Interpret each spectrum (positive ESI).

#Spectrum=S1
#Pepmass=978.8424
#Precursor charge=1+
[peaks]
93.070 : 49.1 = C7H9+; 95.085 : 100.0 = C7H11+; 109.101 : 69.7 = C8H13+
121.101 : 68.6 = C9H13+; 131.085 : 50.4 = C10H11+; 135.117 : 54.1 = C10H15+
577.519 : 52.2 = C37H69O4+; 608.669 : 86.9 = C41H86NO+; 609.673 : 91.2
679.565 : 59.3 = C45H75O4+
Assignment: Best ion formula, uncertain: C63H112NO6+. Class: Glycerolipids. tR 70.9 min.

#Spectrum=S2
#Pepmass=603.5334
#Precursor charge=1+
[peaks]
95.085 : 45.1 = C7H11+; 97.101 : 25.6 = C7H13+; 109.101 : 32.3 = C8H13+
121.101 : 29.7 = C9H13+; 123.117 : 15.6 = C9H15+; 135.117 : 30.2 = C10H15+
149.132 : 16.3 = C11H17+; 247.242 : 13.7 = C18H31+; 265.252 : 30.3 = C18H33O+
603.534 : 100.0 = precursor
Assignment: The ion is C39H71O4+. Class: Glycerolipids. tR 71.0 min.

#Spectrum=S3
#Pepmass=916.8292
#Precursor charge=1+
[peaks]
589.634 : 20.3; 591.646 : 15.0 = C41H83O+; 603.643 : 51.0 = C42H83O+
615.665 : 32.9; 617.660 : 100.0 = C43H85O+; 619.670 : 12.7 = C43H87O+
629.635 : 19.1; 631.679 : 26.7; 643.683 : 15.5
899.994 : 65.6
Assignment: The ion is C58H110NO6+. tR 71.3 min.

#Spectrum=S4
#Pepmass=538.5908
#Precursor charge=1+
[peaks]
282.315 : 2.4; 300.325 : 100.0 = C19H42NO+; 328.357 : 6.1 = C21H46NO+
338.377 : 27.9 = C23H48N+; 408.455 : 4.2 = C28H58N+; 450.502 : 3.8
538.584 : 3.5
Assignment: The ion is C36H76NO+. Class: Organonitrogen compounds. tR 72.0 min.

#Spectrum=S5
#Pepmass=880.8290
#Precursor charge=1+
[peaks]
95.085 : 12.3 = C7H11+; 97.101 : 6.3 = C7H13+; 109.101 : 11.0 = C8H13+
123.117 : 7.6 = C9H15+; 184.073 : 14.2; 239.236 : 6.9 = C16H31O+
267.268 : 6.2 = C18H35O+; 551.502 : 6.4 = C35H67O4+; 579.534 : 100.0 = C37H71O4+
607.565 : 48.7 = C39H75O4+
Assignment: Level 3: TG 52:0 | C55H106O6 | [M+NH4]+. tR 72.4 min.

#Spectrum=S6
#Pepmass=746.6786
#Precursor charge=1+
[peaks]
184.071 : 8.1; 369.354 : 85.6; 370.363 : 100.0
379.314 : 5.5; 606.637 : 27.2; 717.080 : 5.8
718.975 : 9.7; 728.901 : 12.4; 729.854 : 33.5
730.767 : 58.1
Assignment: [M+NH4]+ of CE 24:4, C51H84O2 (rule-based lipid annotation). tR 73.0 min.

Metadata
Sample origin: Homo sapiens
MS platform: LTQ Orbitrap Velos
Study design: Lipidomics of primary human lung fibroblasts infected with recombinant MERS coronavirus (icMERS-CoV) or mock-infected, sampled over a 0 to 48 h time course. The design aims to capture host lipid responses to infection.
Sample: time: 48 h; treatment: icMERS-CoV infection; material: primary lung fibroblasts; method: lipidomics LC-MS/MS, HSST3 column, positive mode
Study: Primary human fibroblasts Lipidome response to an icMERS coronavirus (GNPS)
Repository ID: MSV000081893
